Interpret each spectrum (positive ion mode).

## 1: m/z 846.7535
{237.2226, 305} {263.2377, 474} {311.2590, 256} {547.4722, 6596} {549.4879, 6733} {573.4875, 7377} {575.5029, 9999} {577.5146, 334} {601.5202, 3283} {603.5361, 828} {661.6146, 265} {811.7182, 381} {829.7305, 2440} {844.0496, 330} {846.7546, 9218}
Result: Lipid: TG 50:3 (C53H96O6, [M+NH4]+). Only the total of carbons and double bonds is known. Retention time: 10.1 min.
Peaks: 846.7546 precursor | 829.7305 C53H97O6+ (NH3 lost) | 603.5361 C39H71O4+ | 601.5202 C39H69O4+ | 575.5029 C37H67O4+ | 573.4875 C37H65O4+ | 549.4879 C35H65O4+ | 547.4722 C35H63O4+ | 263.2377 C18H31O+

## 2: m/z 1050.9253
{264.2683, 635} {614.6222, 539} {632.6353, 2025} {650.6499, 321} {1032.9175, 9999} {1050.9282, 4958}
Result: Ion C64H124NO9+, likely [M+H]+ of C64H123NO9; structure open. Likely class: Sphingolipids. Retention time: 10.2 min.
Peaks: 1050.9282 precursor | 1032.9175 C64H122NO8+ (H2O lost) | 632.6353 C42H82NO2+ | 614.6222 C42H80NO+ | 264.2683 C18H34N+
Ranked candidates for C64H123NO9 [M+H]+: CCCCCCCCCCCCCC=CC(O)C(COC1OC(CO)C(O)C(O)C1OC(=O)CCCCCCCCCCCCCCC)NC(=O)CCCCCCCCCCCCCCCCCCCCCCC (in silico) (17%) | CCCCCCCCCCCCCC=CC(O)C(COC1OC(COC(=O)CCCCCCCCCCCCCCC)C(O)C(O)C1O)NC(=O)CCCCCCCCCCCCCCCCCCCCCCC (in silico) (7%) | other (76%)

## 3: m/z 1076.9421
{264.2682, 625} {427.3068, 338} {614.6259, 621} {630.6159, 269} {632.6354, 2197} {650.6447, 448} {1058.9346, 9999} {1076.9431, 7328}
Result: Lipid HexCer 60:3;O3 (C66H125NO9, [M+H]+); chains and positions are not fixed. Retention time: 10.2 min.
Peaks: 1076.9431 precursor | 1058.9346 C66H124NO8+ (H2O lost) | 650.6447 C42H84NO3+ | 632.6354 C42H82NO2+ | 614.6259 C42H80NO+ | 264.2682 C18H34N+

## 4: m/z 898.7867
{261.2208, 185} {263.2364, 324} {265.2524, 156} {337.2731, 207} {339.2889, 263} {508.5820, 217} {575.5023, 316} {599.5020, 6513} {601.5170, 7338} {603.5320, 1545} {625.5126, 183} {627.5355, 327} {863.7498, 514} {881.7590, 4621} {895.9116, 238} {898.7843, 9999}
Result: [M+NH4]+ of TG 54:5, C57H100O6 (rule-based lipid annotation). Retention time: 10.2 min.
Peaks: 898.7843 precursor | 881.7590 C57H101O6+ (NH3 lost) | 863.7498 C57H99O5+ (H2O + NH3 lost) | 627.5355 C41H71O4+ | 603.5320 C39H71O4+ | 601.5170 C39H69O4+ | 599.5020 C39H67O4+ | 575.5023 C37H67O4+ | 263.2364 C18H31O+

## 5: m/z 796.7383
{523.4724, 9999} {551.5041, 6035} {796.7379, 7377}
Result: [M+NH4]+ of TG 46:0, C49H94O6 (rule-based lipid annotation). Only the total of carbons and double bonds is known. Retention time: 10.3 min.
Peaks: 796.7379 precursor | 551.5041 C35H67O4+ | 523.4724 C33H63O4+

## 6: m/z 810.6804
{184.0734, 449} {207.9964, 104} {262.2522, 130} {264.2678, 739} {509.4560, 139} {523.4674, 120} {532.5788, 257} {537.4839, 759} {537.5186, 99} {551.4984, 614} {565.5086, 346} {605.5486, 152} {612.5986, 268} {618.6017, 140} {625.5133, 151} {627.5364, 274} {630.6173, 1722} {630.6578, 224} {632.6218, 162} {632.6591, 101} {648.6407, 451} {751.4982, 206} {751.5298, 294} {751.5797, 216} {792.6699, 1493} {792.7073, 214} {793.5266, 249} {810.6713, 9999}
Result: [M+H]+ of HexCer 18:1;O2/24:1, C48H91NO8 (rule-based lipid annotation). Double-bond positions are not determined. Retention time: 10.3 min.
Peaks: 792.6699 C48H90NO7+ (H2O lost) | 630.6578 C43H84NO+ | 630.6173 C42H80NO2+ | 605.5486 C39H73O4+ | 537.4839 C34H65O4+ | 532.5788 C37H74N+ | 509.4560 C32H61O4+ | 264.2678 C18H34N+ | 262.2522 C18H32N+

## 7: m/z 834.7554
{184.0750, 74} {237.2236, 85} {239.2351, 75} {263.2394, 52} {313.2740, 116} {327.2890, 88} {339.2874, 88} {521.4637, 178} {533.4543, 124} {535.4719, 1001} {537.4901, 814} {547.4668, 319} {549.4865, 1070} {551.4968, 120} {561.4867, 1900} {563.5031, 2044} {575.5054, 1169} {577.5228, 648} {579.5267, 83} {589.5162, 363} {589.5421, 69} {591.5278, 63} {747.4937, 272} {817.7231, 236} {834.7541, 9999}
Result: [M+NH4]+ of TG 49:2, C52H96O6 (rule-based lipid annotation). Retention time: 10.3 min.
Peaks: 834.7541 precursor | 817.7231 C52H97O6+ (NH3 lost) | 589.5162 C38H69O4+ | 575.5054 C37H67O4+ | 563.5031 C36H67O4+ | 561.4867 C36H65O4+ | 549.4865 C35H65O4+ | 537.4901 C34H65O4+ | 535.4719 C34H63O4+ | 533.4543 C34H61O4+ | 339.2874 C21H39O3+ | 327.2890 C20H39O3+ | 313.2740 C19H37O3+

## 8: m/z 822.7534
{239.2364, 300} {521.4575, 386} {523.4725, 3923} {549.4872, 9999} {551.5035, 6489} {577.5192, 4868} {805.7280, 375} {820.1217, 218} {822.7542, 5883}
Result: Level 3: TG 48:1 | C51H96O6 | [M+NH4]+. Retention time: 10.3 min.
Peaks: 822.7542 precursor | 577.5192 C37H69O4+ | 551.5035 C35H67O4+ | 549.4872 C35H65O4+ | 523.4725 C33H63O4+

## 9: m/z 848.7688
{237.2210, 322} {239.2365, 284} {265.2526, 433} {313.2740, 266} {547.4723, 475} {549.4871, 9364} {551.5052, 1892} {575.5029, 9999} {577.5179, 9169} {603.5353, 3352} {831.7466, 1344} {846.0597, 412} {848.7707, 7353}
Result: Level 3: TG 50:2 | C53H98O6 | [M+NH4]+. Retention time: 10.3 min.
Peaks: 848.7707 precursor | 831.7466 C53H99O6+ (NH3 lost) | 603.5353 C39H71O4+ | 577.5179 C37H69O4+ | 575.5029 C37H67O4+ | 551.5052 C35H67O4+ | 549.4871 C35H65O4+ | 547.4723 C35H63O4+ | 265.2526 C18H33O+

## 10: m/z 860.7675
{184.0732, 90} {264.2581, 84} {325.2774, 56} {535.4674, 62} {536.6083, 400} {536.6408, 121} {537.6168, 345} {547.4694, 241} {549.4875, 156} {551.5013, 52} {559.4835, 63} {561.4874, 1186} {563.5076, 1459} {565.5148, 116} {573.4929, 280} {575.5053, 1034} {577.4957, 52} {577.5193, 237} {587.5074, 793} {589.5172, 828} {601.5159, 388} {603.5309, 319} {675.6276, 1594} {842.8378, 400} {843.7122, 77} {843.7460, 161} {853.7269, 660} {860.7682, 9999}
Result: Lipid: TG 51:3 (C54H98O6, [M+NH4]+). Retention time: 10.3 min.
Peaks: 860.7682 precursor | 843.7460 C54H99O6+ (NH3 lost) | 675.6276 C44H83O4+ | 603.5309 C39H71O4+ | 601.5159 C39H69O4+ | 589.5172 C38H69O4+ | 577.5193 C37H69O4+ | 575.5053 C37H67O4+ | 561.4874 C36H65O4+ | 549.4875 C35H65O4+ | 547.4694 C35H63O4+

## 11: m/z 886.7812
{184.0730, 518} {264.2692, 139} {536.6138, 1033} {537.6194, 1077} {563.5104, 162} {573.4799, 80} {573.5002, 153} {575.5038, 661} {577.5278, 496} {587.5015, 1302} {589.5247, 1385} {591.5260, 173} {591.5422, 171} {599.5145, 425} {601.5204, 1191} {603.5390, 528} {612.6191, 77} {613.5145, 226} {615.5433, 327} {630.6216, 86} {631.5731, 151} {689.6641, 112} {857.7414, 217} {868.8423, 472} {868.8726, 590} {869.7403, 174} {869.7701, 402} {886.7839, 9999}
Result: Level 4: C56H104NO6+. Retention time: 10.4 min.
Peaks: 886.7839 precursor | 857.7414 C54H99NO6+• | 630.6216 C42H80NO2+ | 601.5204 C39H69O4+ | 587.5015 C38H67O4+ | 575.5038 C37H67O4+ | 536.6138 C37H78N+ | 264.2692 C18H34N+ | 184.0730 C9H12O4+•

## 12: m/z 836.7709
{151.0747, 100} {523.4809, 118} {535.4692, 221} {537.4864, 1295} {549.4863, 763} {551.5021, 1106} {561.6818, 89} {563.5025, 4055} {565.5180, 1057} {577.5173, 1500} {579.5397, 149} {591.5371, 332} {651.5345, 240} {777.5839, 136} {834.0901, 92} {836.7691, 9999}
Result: [M+NH4]+ of TG 49:1, C52H98O6 (rule-based lipid annotation). Retention time: 10.5 min.
Peaks: 836.7691 precursor | 591.5371 C38H71O4+ | 577.5173 C37H69O4+ | 565.5180 C36H69O4+ | 563.5025 C36H67O4+ | 551.5021 C35H67O4+ | 549.4863 C35H65O4+ | 537.4864 C34H65O4+ | 535.4692 C34H63O4+

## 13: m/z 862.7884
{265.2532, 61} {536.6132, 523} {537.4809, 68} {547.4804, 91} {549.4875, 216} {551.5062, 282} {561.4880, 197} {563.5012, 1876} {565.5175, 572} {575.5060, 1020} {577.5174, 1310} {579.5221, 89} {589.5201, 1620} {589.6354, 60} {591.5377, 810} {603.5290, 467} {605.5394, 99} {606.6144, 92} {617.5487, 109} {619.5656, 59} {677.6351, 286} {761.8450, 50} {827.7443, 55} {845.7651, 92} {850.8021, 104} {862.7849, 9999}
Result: Ion formula C54H104NO6+; adduct and structure open. Likely class: Glycerolipids. Retention time: 10.5 min.
Peaks: 862.7849 precursor | 617.5487 C40H73O4+ | 606.6144 C40H80NO2+ | 591.5377 C38H71O4+ | 589.5201 C38H69O4+ | 577.5174 C37H69O4+ | 575.5060 C37H67O4+ | 565.5175 C36H69O4+ | 563.5012 C36H67O4+ | 561.4880 C36H65O4+ | 551.5062 C35H67O4+ | 549.4875 C35H65O4+ | 536.6132 C37H78N+

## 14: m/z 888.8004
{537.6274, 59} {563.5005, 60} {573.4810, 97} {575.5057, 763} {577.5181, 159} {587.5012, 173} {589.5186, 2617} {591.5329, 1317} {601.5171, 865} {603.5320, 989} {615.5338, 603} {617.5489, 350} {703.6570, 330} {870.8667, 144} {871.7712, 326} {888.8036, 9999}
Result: triacylglycerol; TG 53:3; C56H102O6; [M+NH4]+. Retention time: 10.5 min.
Peaks: 888.8036 precursor | 871.7712 C56H103O6+ (NH3 lost) | 703.6570 C46H87O4+ | 617.5489 C40H73O4+ | 615.5338 C40H71O4+ | 603.5320 C39H71O4+ | 601.5171 C39H69O4+ | 591.5329 C38H71O4+ | 589.5186 C38H69O4+ | 587.5012 C38H67O4+ | 577.5181 C37H69O4+ | 575.5057 C37H67O4+

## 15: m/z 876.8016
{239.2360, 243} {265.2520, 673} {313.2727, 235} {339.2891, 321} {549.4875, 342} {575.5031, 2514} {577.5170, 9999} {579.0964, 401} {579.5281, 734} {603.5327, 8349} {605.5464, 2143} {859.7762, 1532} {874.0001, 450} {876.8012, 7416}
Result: Lipid: TG 52:2 (C55H102O6, [M+NH4]+). Only the total of carbons and double bonds is known. Retention time: 10.6 min.
Peaks: 876.8012 precursor | 859.7762 C55H103O6+ (NH3 lost) | 605.5464 C39H73O4+ | 603.5327 C39H71O4+ | 577.5170 C37H69O4+ | 575.5031 C37H67O4+ | 265.2520 C18H33O+

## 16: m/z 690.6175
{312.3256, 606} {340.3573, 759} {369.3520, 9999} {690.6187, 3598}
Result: Level 3: CE 20:4 | C47H76O2 | [M+NH4]+. Double-bond position and branching are not determined. Retention time: 10.6 min.
Peaks: 690.6187 precursor | 369.3520 C27H45+ | 340.3573 C22H46NO+ | 312.3256 C20H42NO+

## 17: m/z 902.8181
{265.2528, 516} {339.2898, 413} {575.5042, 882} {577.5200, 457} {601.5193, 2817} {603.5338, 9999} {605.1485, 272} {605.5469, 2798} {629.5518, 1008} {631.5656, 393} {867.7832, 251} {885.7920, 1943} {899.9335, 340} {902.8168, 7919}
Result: [M+NH4]+ of TG 54:3, C57H104O6 (rule-based lipid annotation). Only the total of carbons and double bonds is known. Retention time: 10.6 min.
Peaks: 902.8168 precursor | 885.7920 C57H105O6+ (NH3 lost) | 629.5518 C41H73O4+ | 605.5469 C39H73O4+ | 603.5338 C39H71O4+ | 601.5193 C39H69O4+ | 577.5200 C37H69O4+ | 575.5042 C37H67O4+ | 339.2898 C21H39O3+ | 265.2528 C18H33O+

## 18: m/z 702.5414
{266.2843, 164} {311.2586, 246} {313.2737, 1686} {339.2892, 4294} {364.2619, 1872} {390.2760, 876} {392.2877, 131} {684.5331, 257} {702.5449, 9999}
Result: Ion C39H77NO7P+, likely [M+H]+ of C39H76NO7P; structure open. Likely class: Glycerophospholipids. Retention time: 10.7 min.
Peaks: 702.5449 precursor | 684.5331 C39H75NO6P+ (H2O lost) | 390.2760 C20H41NO4P+ | 339.2892 C21H39O3+ | 313.2737 C19H37O3+ | 311.2586 C19H35O3+

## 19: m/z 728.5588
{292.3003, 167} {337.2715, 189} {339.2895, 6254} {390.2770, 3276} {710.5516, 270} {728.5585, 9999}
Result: Ion C41H79NO7P+, likely [M+H]+ of C41H78NO7P; structure open. Likely class: Glycerophospholipids. Retention time: 10.7 min.
Peaks: 728.5585 precursor | 710.5516 C41H77NO6P+ (H2O lost) | 339.2895 C21H39O3+

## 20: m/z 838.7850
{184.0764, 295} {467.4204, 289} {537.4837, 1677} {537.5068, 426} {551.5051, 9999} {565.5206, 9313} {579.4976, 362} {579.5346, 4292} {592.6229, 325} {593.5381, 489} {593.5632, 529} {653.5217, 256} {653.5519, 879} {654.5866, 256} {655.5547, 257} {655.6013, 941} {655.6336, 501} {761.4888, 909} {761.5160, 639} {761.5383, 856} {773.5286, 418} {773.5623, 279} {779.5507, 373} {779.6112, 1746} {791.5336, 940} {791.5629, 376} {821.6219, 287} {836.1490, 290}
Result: Lipid: TG 49:0 (C52H100O6, [M+NH4]+). Retention time: 10.7 min.
Peaks: 579.5346 C37H71O4+ | 565.5206 C36H69O4+ | 551.5051 C35H67O4+

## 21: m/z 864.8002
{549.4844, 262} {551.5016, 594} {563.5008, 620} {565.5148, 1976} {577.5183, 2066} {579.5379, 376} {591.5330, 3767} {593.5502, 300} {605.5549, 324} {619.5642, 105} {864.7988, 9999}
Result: Lipid: TG 51:1 (C54H102O6, [M+NH4]+). Retention time: 10.7 min.
Peaks: 864.7988 precursor | 593.5502 C38H73O4+ | 591.5330 C38H71O4+ | 579.5379 C37H71O4+ | 577.5183 C37H69O4+ | 563.5008 C36H67O4+ | 551.5016 C35H67O4+ | 549.4844 C35H65O4+

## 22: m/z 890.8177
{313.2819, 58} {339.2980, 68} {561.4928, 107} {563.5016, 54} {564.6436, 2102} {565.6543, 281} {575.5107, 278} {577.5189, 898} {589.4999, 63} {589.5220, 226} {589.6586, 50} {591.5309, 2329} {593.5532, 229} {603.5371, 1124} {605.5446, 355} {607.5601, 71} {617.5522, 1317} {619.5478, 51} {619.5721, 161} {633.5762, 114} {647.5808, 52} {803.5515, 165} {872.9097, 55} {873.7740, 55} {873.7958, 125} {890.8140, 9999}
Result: Ion formula C56H108NO6+; adduct and structure open. Retention time: 10.8 min.
Peaks: 890.8140 precursor | 873.7958 C56H105O6+ (NH3 lost) | 617.5522 C40H73O4+ | 603.5371 C39H71O4+ | 593.5532 C38H73O4+ | 591.5309 C38H71O4+ | 589.5220 C38H69O4+ | 577.5189 C37H69O4+ | 564.6436 C39H82N+

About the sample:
Sample origin: Mus musculus
Strain: C57BL/6
Treatment: high-fat diet, diet reversed to control
Material: sciatic nerve
Time: 24 weeks of age
Study: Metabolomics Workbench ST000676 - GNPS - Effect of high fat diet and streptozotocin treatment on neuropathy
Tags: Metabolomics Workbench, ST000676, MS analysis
